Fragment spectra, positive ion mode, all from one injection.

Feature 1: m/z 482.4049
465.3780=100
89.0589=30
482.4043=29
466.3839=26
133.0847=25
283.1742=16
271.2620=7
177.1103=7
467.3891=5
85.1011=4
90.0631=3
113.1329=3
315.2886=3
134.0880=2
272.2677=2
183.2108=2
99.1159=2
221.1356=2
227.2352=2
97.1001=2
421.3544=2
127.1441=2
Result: Ion C25H56NO7+, likely [M+NH4]+ of C25H52O7; structure open. Likely class: Organooxygen compounds. Eluted at 416 s.
Peak formulas, by exact mass: 85.1011 C6H13+; 283.1742 C12H27O7+; 465.3780 C25H53O7+ (NH3 lost); 482.4043 precursor
Chance of each structure for C25H52O7 [M+NH4]+: CCCCCCCCCCCCCOCCOCCOCCOCCOCCOCCO 0.33; CC(C)CCCCCCCCCCOCCOCCOCCOCCOCCOCCO 0.15; not listed 0.52

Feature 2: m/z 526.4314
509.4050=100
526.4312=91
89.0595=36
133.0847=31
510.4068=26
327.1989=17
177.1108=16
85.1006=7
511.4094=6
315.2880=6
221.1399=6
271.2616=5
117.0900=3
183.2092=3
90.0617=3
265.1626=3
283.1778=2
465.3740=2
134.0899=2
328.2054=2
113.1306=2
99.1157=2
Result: Ion C27H60NO8+, likely [M+NH4]+ of C27H56O8; structure open. Likely class: Organooxygen compounds. Eluted at 414 s.
Peak formulas, by exact mass: 85.1006 C6H13+; 271.2616 C17H35O2+; 327.1989 C14H31O8+; 509.4050 C27H57O8+ (NH3 lost); 526.4312 precursor
Chance of each structure for C27H56O8 [M+NH4]+: CCCCCCCCCCCCCOCCOCCOCCOCCOCCOCCOCCO 0.23; CC(C)CCCCCCCCCCOCCOCCOCCOCCOCCOCCOCCO 0.16; not listed 0.61

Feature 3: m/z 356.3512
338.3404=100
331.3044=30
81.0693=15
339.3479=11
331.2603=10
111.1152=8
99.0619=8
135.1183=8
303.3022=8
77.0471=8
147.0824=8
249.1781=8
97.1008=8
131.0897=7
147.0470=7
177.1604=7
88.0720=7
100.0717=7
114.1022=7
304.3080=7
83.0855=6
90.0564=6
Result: Composition C22H46NO2+; not identified further. Eluted at 425 s.
Peak formulas, by exact mass: 81.0693 C6H9+; 83.0855 C6H11+; 97.1008 C7H13+; 111.1152 C8H15+; 303.3022 C22H39+ (2 H2O + NH3 lost); 338.3404 C22H44NO+ (H2O lost)

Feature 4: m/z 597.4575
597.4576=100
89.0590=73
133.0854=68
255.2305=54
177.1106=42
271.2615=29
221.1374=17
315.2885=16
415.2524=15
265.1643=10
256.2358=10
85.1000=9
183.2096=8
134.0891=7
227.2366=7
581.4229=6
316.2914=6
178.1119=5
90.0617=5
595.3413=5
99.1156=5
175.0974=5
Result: Ion C31H65O10+, likely [M+H]+ of C31H64O10; structure open. Likely class: Organooxygen compounds. Eluted at 412 s.
Peak formulas, by exact mass: 85.1000 C6H13+; 89.0590 C4H9O2+; 99.1156 C7H15+; 133.0854 C6H13O3+; 177.1106 C8H17O4+; 183.2096 C13H27+; 221.1374 C10H21O5+; 227.2366 C15H31O+; 255.2305 C16H31O2+; 265.1643 C12H25O6+; 271.2615 C17H35O2+; 315.2885 C19H39O3+; 415.2524 C18H39O10+; 581.4229 C30H61O10+ (CH4 lost); 597.4576 precursor
Chance of each structure for C31H64O10 [M+H]+: CCCCCCCCCCCCCOCCOCCOCCOCCOCCOCCOCCOCCOCCO 0.32; CC(C)CCCCCCCCCCOCCOCCOCCOCCOCCOCCOCCOCCOCCO 0.05; CCCCCCCCCCC(C)COCCOCCOCCOCCOCCOCCOCCOCCOCCO 0.04; not listed 0.59

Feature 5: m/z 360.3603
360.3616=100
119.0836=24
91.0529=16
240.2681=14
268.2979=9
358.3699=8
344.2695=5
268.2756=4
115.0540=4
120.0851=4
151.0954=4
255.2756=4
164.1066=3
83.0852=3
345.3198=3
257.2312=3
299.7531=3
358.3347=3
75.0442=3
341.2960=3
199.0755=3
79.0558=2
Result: Composition C25H46N+; not identified further. Likely class: Benzene and substituted derivatives. Eluted at 447 s.
Peak formulas, by exact mass: 83.0852 C6H11+; 91.0529 C7H7+; 119.0836 C9H11+; 240.2681 C16H34N+; 268.2979 C18H38N+ (C7H8 lost); 360.3616 precursor

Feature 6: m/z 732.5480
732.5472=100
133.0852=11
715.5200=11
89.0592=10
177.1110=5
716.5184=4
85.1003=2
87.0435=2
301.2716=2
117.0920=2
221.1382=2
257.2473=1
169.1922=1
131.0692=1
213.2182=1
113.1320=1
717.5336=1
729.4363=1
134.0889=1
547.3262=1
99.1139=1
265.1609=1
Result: Ion C36H78NO13+, likely [M+NH4]+ of C36H74O13; structure open. Likely class: Organooxygen compounds. Eluted at 390 s.
Peak formulas, by exact mass: 85.1003 C6H13+; 87.0435 C4H7O2+; 89.0592 C4H9O2+; 113.1320 C8H17+; 131.0692 C6H11O3+; 133.0852 C6H13O3+; 177.1110 C8H17O4+; 221.1382 C10H21O5+; 257.2473 C16H33O2+; 265.1609 C12H25O6+; 301.2716 C18H37O3+; 547.3262 C24H51O13+; 715.5200 C36H75O13+ (NH3 lost); 732.5472 precursor
Chance of each structure for C36H74O13 [M+NH4]+: CCCCCCCCCCCCOCCOCCOCCOCCOCCOCCOCCOCCOCCOCCOCCOCCO 0.42; not listed 0.58

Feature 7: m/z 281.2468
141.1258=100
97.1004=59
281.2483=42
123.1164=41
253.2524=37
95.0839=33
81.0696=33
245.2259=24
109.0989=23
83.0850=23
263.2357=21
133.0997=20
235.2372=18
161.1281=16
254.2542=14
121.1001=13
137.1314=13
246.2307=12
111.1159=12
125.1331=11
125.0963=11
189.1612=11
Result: Composition C18H33O2+; not identified further. Eluted at 397 s.
Peak formulas, by exact mass: 81.0696 C6H9+; 83.0850 C6H11+; 95.0839 C7H11+; 97.1004 C7H13+; 111.1159 C8H15+; 121.1001 C9H13+; 123.1164 C9H15+; 125.0963 C8H13O+; 133.0997 C10H13+; 137.1314 C10H17+; 141.1258 C9H17O+; 245.2259 C18H29+ (2 H2O lost); 253.2524 C17H33O+ (CO lost); 263.2357 C18H31O+ (H2O lost); 281.2483 precursor

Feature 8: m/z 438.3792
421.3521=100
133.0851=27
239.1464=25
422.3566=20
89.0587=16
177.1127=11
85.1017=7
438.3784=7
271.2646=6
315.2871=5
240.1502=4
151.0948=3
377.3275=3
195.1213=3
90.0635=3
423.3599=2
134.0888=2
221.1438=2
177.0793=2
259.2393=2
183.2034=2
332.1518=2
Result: Ion C23H52NO6+, likely [M+NH4]+ of C23H48O6; structure open. Likely class: Organooxygen compounds. Eluted at 418 s.
Peak formulas, by exact mass: 85.1017 C6H13+; 239.1464 C10H23O6+; 421.3521 C23H49O6+ (NH3 lost); 438.3784 precursor
Chance of each structure for C23H48O6 [M+NH4]+: 2-[2-[2-[2-(2-tridecoxyethoxy)ethoxy]ethoxy]ethoxy]ethanol, CCCCCCCCCCCCCOCCOCCOCCOCCOCCO 0.37; CCCCCCCCCCC(C)COCCOCCOCCOCCOCCO (in silico) 0.03; not listed 0.60

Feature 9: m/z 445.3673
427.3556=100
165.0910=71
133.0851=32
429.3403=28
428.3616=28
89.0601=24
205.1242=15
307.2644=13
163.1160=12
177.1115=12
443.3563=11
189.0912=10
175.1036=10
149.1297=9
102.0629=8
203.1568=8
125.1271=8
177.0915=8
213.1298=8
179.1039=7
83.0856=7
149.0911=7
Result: Composition C29H49O3+; not identified further. Likely class: Prenol lipids. Eluted at 444 s.
Peak formulas, by exact mass: 83.0856 C6H11+; 165.0910 C10H13O2+; 189.0912 C12H13O2+; 427.3556 C29H47O2+ (H2O lost)

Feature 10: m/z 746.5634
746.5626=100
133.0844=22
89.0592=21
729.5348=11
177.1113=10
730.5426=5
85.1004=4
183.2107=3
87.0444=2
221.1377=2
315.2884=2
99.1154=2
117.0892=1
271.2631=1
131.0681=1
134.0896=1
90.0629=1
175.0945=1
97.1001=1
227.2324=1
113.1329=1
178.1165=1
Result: Ion C37H80NO13+, likely [M+NH4]+ of C37H76O13; structure open. Likely class: Organooxygen compounds. Eluted at 408 s.
Peak formulas, by exact mass: 85.1004 C6H13+; 87.0444 C4H7O2+; 89.0592 C4H9O2+; 97.1001 C7H13+; 99.1154 C7H15+; 113.1329 C8H17+; 117.0892 C6H13O2+; 133.0844 C6H13O3+; 175.0945 C8H15O4+; 177.1113 C8H17O4+; 183.2107 C13H27+; 221.1377 C10H21O5+; 271.2631 C17H35O2+; 315.2884 C19H39O3+; 729.5348 C37H77O13+ (NH3 lost); 746.5626 precursor
Chance of each structure for C37H76O13 [M+NH4]+: CCCCCCCCCCCCCOCCOCCOCCOCCOCCOCCOCCOCCOCCOCCOCCOCCO 0.34; CC(C)CCCCCCCCCCOCCOCCOCCOCCOCCOCCOCCOCCOCCOCCOCCOCCO 0.06; not listed 0.60

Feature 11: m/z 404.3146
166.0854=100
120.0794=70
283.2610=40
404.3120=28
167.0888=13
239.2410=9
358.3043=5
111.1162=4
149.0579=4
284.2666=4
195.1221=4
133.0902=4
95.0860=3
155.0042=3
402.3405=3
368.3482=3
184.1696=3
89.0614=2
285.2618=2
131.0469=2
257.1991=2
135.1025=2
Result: [M+H]+ of C25H41NO3. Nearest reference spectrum Phe-C16:0, CCCCCCCCCCCCCCCC(=O)NC(Cc1ccccc1)C(=O)O; the fit is partial, so an isomer is as likely. Chain isomers are possible. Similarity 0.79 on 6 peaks. Eluted at 448 s.
Peak formulas, by exact mass: 95.0860 C7H11+; 120.0794 C8H10N+; 149.0579 C9H9O2+; 166.0854 C9H12NO2+; 283.2610 C18H35O2+; 404.3120 precursor

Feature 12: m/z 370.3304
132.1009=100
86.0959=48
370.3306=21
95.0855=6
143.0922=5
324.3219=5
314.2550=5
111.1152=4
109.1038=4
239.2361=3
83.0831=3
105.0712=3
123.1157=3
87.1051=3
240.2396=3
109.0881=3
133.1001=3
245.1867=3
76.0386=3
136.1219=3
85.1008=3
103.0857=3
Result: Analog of Leu-C14:0 (CCCCCCCCCCCCCC(=O)NC(CC(C)C)C(=O)O); mass difference +28.0313, +C2H4. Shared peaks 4, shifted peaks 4. Likely C22H43NO3, observed as [M+H]+. Probably C2H4 more (chain two carbons longer, or two methyls); the site is not known. The link is tentative. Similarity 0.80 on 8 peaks. Eluted at 449 s.
Peak formulas, by exact mass: 85.1008 C6H13+; 86.0959 C5H12N+; 95.0855 C7H11+; 111.1152 C8H15+; 123.1157 C9H15+; 132.1009 C6H14NO2+; 239.2361 C16H31O+; 324.3219 C21H42NO+ (CH2O2 lost); 370.3306 precursor

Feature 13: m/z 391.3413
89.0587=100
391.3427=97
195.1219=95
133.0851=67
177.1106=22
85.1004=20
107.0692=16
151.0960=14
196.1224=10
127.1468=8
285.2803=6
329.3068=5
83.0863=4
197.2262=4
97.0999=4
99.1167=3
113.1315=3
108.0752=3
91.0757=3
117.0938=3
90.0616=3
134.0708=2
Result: Composition C22H47O5+; not identified further. Likely class: Organooxygen compounds. Eluted at 438 s.
Peak formulas, by exact mass: 83.0863 C6H11+; 85.1004 C6H13+; 107.0692 C4H11O3+; 127.1468 C9H19+; 151.0960 C6H15O4+; 195.1219 C8H19O5+; 391.3427 precursor

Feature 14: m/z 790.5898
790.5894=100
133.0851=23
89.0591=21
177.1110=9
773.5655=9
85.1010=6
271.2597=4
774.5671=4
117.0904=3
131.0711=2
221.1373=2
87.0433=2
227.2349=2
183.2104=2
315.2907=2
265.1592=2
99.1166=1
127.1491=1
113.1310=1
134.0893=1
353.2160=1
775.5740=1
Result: Ion C39H84NO14+, likely [M+NH4]+ of C39H80O14; structure open. Likely class: Organooxygen compounds. Eluted at 408 s.
Peak formulas, by exact mass: 85.1010 C6H13+; 87.0433 C4H7O2+; 89.0591 C4H9O2+; 99.1166 C7H15+; 113.1310 C8H17+; 117.0904 C6H13O2+; 133.0851 C6H13O3+; 177.1110 C8H17O4+; 183.2104 C13H27+; 221.1373 C10H21O5+; 227.2349 C15H31O+; 265.1592 C19H21O+; 271.2597 C17H35O2+; 353.2160 C16H33O8+; 790.5894 precursor
Chance of each structure for C39H80O14 [M+NH4]+: CCCCCCCCCCCCCOCCOCCOCCOCCOCCOCCOCCOCCOCCOCCOCCOCCOCCO 0.37; CC(C)CCCCCCCCCCOCCOCCOCCOCCOCCOCCOCCOCCOCCOCCOCCOCCOCCO 0.06; not listed 0.57

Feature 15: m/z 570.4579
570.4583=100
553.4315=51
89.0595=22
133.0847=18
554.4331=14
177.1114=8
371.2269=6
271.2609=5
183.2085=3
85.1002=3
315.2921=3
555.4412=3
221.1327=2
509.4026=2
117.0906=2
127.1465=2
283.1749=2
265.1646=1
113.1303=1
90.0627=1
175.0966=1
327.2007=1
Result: Ion C29H64NO9+, likely [M+NH4]+ of C29H60O9; structure open. Likely class: Organooxygen compounds. Eluted at 414 s.
Peak formulas, by exact mass: 85.1002 C6H13+; 89.0595 C4H9O2+; 133.0847 C6H13O3+; 177.1114 C8H17O4+; 183.2085 C13H27+; 271.2609 C17H35O2+; 371.2269 C16H35O9+; 553.4315 C29H61O9+ (NH3 lost); 570.4583 precursor
Chance of each structure for C29H60O9 [M+NH4]+: CCCCCCCCCCCCCOCCOCCOCCOCCOCCOCCOCCOCCO 0.33; CC(C)CCCCCCCCCCOCCOCCOCCOCCOCCOCCOCCOCCO 0.07; not listed 0.60

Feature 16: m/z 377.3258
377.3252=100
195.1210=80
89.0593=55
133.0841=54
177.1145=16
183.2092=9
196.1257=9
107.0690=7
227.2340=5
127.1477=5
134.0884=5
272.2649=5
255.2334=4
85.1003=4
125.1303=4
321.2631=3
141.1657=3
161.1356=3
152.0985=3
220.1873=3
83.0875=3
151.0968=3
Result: Ion C21H45O5+, likely [M+H]+ of C21H44O5; structure open. Likely class: Organooxygen compounds. Eluted at 418 s.
Peak formulas, by exact mass: 85.1003 C6H13+; 107.0690 C4H11O3+; 127.1477 C9H19+; 183.2092 C13H27+; 195.1210 C8H19O5+; 227.2340 C15H31O+; 321.2631 C17H37O5+ (C4H8 lost); 377.3252 precursor
Chance of each structure for C21H44O5 [M+H]+: 2-[2-[2-(2-tridecoxyethoxy)ethoxy]ethoxy]ethanol, CCCCCCCCCCCCCOCCOCCOCCOCCO 0.43; 2-[2-[2-[2-(11-methyldodecoxy)ethoxy]ethoxy]ethoxy]ethanol, CC(C)CCCCCCCCCCOCCOCCOCCOCCO 0.05; not listed 0.52

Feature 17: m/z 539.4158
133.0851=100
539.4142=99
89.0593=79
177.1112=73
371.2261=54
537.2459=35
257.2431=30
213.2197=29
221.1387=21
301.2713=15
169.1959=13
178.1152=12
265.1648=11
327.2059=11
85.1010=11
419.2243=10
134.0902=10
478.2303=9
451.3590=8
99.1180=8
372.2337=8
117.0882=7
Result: Ion C28H59O9+, likely [M+H]+ of C28H58O9; structure open. Likely class: Organooxygen compounds. Eluted at 394 s.
Peak formulas, by exact mass: 85.1010 C6H13+; 89.0593 C4H9O2+; 133.0851 C6H13O3+; 177.1112 C8H17O4+; 213.2197 C14H29O+; 221.1387 C10H21O5+; 265.1648 C12H25O6+; 301.2713 C18H37O3+; 371.2261 C16H35O9+; 451.3590 C24H51O7+ (C4H8O2 lost); 539.4142 precursor
Chance of each structure for C28H58O9 [M+H]+: Octaethylene glycol monododecyl ether, CCCCCCCCCCCCOCCOCCOCCOCCOCCOCCOCCOCCO 0.50; not listed 0.50

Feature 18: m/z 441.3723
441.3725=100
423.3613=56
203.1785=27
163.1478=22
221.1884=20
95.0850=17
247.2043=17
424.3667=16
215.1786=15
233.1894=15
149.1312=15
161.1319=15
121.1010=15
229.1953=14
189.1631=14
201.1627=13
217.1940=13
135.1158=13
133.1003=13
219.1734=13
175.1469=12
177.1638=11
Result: Tentative: Soyaspongenol C (C30H48O2, [M+H]+), CC1(C)C=CC2(C)CCC3(C)C(=CCC4C5(C)CCC(O)C(C)(CO)C5CCC43C)C2C1, or a close isomer. (Lipids and lipid-like molecules / Prenol lipids). Eluted at 394 s.
Peak formulas, by exact mass: 95.0850 C7H11+; 121.1010 C9H13+; 133.1003 C10H13+; 135.1158 C10H15+; 149.1312 C11H17+; 161.1319 C12H17+; 163.1478 C12H19+; 175.1469 C13H19+; 177.1638 C13H21+; 189.1631 C14H21+; 201.1627 C15H21+; 203.1785 C15H23+; 215.1786 C16H23+; 217.1940 C16H25+; 219.1734 C15H23O+; 221.1884 C15H25O+; 229.1953 C17H25+; 233.1894 C16H25O+; 247.2043 C17H27O+; 423.3613 C30H47O+ (H2O lost); 441.3725 precursor

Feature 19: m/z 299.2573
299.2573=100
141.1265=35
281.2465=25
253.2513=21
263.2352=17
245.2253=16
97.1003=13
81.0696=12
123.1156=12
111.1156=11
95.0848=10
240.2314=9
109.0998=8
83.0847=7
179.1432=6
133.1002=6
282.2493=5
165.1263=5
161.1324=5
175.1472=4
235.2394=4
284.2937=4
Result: Composition C18H35O3+; not identified further. Eluted at 395 s.
Peak formulas, by exact mass: 81.0696 C6H9+; 83.0847 C6H11+; 95.0848 C7H11+; 97.1003 C7H13+; 109.0998 C8H13+; 111.1156 C8H15+; 123.1156 C9H15+; 133.1002 C10H13+; 141.1265 C9H17O+; 161.1324 C12H17+; 235.2394 C17H31+ (CH2O2 + H2O lost); 245.2253 C18H29+ (3 H2O lost); 253.2513 C17H33O+ (CH2O2 lost); 263.2352 C18H31O+ (2 H2O lost); 281.2465 C18H33O2+ (H2O lost); 299.2573 precursor

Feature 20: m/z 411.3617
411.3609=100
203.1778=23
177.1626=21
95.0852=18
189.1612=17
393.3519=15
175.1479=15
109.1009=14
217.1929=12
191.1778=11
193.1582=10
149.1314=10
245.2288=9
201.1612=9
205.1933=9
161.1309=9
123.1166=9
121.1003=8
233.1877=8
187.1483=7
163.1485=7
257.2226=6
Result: Ion C29H47O+, likely [M+H]+ of C29H46O; structure open. Likely class: Prenol lipids. Eluted at 441 s.
Peak formulas, by exact mass: 95.0852 C7H11+; 109.1009 C8H13+; 121.1003 C9H13+; 123.1166 C9H15+; 149.1314 C11H17+; 161.1309 C12H17+; 163.1485 C12H19+; 175.1479 C13H19+; 177.1626 C13H21+; 187.1483 C14H19+; 189.1612 C14H21+; 191.1778 C14H23+; 193.1582 C13H21O+; 201.1612 C15H21+; 203.1778 C15H23+; 205.1933 C15H25+; 217.1929 C16H25+; 233.1877 C16H25O+; 393.3519 C29H45+ (H2O lost); 411.3609 precursor
Chance of each structure for C29H46O [M+H]+: CC1(C)CCC2CCC3(C)C(=CCC4C5(C)CCC(=O)C(C)(C)C5CCC43C)C2C1 0.29; CC1CCC2(C)CCC3(C)C(=CCC4C5(C)CCC(=O)C(C)C5CCC43C)C2C1C 0.03; not listed 0.68

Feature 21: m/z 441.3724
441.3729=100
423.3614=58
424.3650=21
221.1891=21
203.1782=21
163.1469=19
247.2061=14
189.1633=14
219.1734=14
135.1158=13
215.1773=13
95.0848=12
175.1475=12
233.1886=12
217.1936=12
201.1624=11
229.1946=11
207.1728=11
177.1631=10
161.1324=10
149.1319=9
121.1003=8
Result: Composition C30H49O2+; not identified further. Likely class: Prenol lipids. Eluted at 395 s.
Peak formulas, by exact mass: 95.0848 C7H11+; 121.1003 C9H13+; 135.1158 C10H15+; 149.1319 C11H17+; 161.1324 C12H17+; 163.1469 C12H19+; 175.1475 C13H19+; 177.1631 C13H21+; 189.1633 C14H21+; 201.1624 C15H21+; 203.1782 C15H23+; 207.1728 C14H23O+; 215.1773 C16H23+; 217.1936 C16H25+; 219.1734 C15H23O+; 221.1891 C15H25O+; 229.1946 C17H25+; 233.1886 C16H25O+; 247.2061 C17H27O+; 423.3614 C30H47O+ (H2O lost); 441.3729 precursor

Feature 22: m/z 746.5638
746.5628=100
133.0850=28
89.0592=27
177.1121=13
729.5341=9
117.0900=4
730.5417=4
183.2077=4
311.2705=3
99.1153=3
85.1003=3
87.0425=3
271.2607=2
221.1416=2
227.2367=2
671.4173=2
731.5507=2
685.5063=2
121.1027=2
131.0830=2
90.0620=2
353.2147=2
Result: Ion C37H80NO13+, likely [M+NH4]+ of C37H76O13; structure open. Likely class: Organooxygen compounds. Eluted at 410 s.
Peak formulas, by exact mass: 85.1003 C6H13+; 87.0425 C4H7O2+; 89.0592 C4H9O2+; 99.1153 C7H15+; 117.0900 C6H13O2+; 133.0850 C6H13O3+; 177.1121 C8H17O4+; 227.2367 C15H31O+; 271.2607 C17H35O2+; 311.2705 C23H35+; 353.2147 C16H33O8+; 685.5063 C35H73O12+ (C2H7NO lost); 729.5341 C37H77O13+ (NH3 lost); 746.5628 precursor
Chance of each structure for C37H76O13 [M+NH4]+: CCCCCCCCCCCCCOCCOCCOCCOCCOCCOCCOCCOCCOCCOCCOCCOCCO 0.34; CC(C)CCCCCCCCCCOCCOCCOCCOCCOCCOCCOCCOCCOCCOCCOCCOCCO 0.06; not listed 0.60

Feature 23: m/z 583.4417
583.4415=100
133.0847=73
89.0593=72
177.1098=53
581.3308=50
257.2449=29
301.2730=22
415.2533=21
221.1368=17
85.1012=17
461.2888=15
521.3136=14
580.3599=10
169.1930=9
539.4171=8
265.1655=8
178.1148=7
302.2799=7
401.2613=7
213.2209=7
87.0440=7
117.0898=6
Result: Polidocanol, CCCCCCCCCCCCOCCOCCOCCOCCOCCOCCOCCOCCOCCO or a close isomer (C30H62O10, [M+H]+). Likely class: Organooxygen compounds. Eluted at 392 s.
Peak formulas, by exact mass: 85.1012 C6H13+; 87.0440 C4H7O2+; 89.0593 C4H9O2+; 117.0898 C6H13O2+; 133.0847 C6H13O3+; 169.1930 C12H25+; 177.1098 C8H17O4+; 213.2209 C14H29O+; 221.1368 C10H21O5+; 257.2449 C16H33O2+; 301.2730 C18H37O3+; 415.2533 C18H39O10+; 583.4415 precursor
Chance of each structure for C30H62O10 [M+H]+: Polidocanol, CCCCCCCCCCCCOCCOCCOCCOCCOCCOCCOCCOCCOCCO 0.48; not listed 0.52

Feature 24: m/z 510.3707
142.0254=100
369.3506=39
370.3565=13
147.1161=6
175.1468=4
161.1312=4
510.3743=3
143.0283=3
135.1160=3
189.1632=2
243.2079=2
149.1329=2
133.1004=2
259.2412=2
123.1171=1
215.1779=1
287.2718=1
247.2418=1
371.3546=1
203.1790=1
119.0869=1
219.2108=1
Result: Level 3: C29H52NO4P | [M+H]+ | CC(C)CCCC(C)C1CCC2C3CC=C4CC(OP(=O)(O)OCCN)CCC4(C)C3CCC12C or isomer. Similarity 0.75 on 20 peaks. Eluted at 419 s.
Peak formulas, by exact mass: 123.1171 C9H15+; 133.1004 C10H13+; 135.1160 C10H15+; 142.0254 C2H9NO4P+; 147.1161 C11H15+; 149.1329 C11H17+; 161.1312 C12H17+; 175.1468 C13H19+; 189.1632 C14H21+; 203.1790 C15H23+; 215.1779 C16H23+; 219.2108 C16H27+; 243.2079 C18H27+; 247.2418 C18H31+; 259.2412 C19H31+; 287.2718 C21H35+; 369.3506 C27H45+

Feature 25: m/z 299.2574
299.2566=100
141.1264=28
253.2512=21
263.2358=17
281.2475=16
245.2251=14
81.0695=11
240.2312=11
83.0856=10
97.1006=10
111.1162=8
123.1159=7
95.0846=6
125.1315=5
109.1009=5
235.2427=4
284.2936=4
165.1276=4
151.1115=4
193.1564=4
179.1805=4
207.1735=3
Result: Composition C18H35O3+; not identified further. Likely class: Fatty Acyls. Eluted at 397 s.
Peak formulas, by exact mass: 81.0695 C6H9+; 83.0856 C6H11+; 95.0846 C7H11+; 97.1006 C7H13+; 109.1009 C8H13+; 111.1162 C8H15+; 123.1159 C9H15+; 125.1315 C9H17+; 141.1264 C9H17O+; 151.1115 C10H15O+; 245.2251 C18H29+ (3 H2O lost); 253.2512 C17H33O+ (CH2O2 lost); 263.2358 C18H31O+ (2 H2O lost); 281.2475 C18H33O2+ (H2O lost); 299.2566 precursor

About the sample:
Organism or sample type: Homo sapiens
Acquired on: maXis impact HD
Study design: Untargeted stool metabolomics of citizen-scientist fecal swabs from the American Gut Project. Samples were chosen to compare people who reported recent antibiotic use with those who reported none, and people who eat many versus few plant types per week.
Extract: 90% ethanol-water
Method: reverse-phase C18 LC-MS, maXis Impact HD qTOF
Material: stool (fecal swab)
Title: American Gut Phase 1 - Metabolomics
Repository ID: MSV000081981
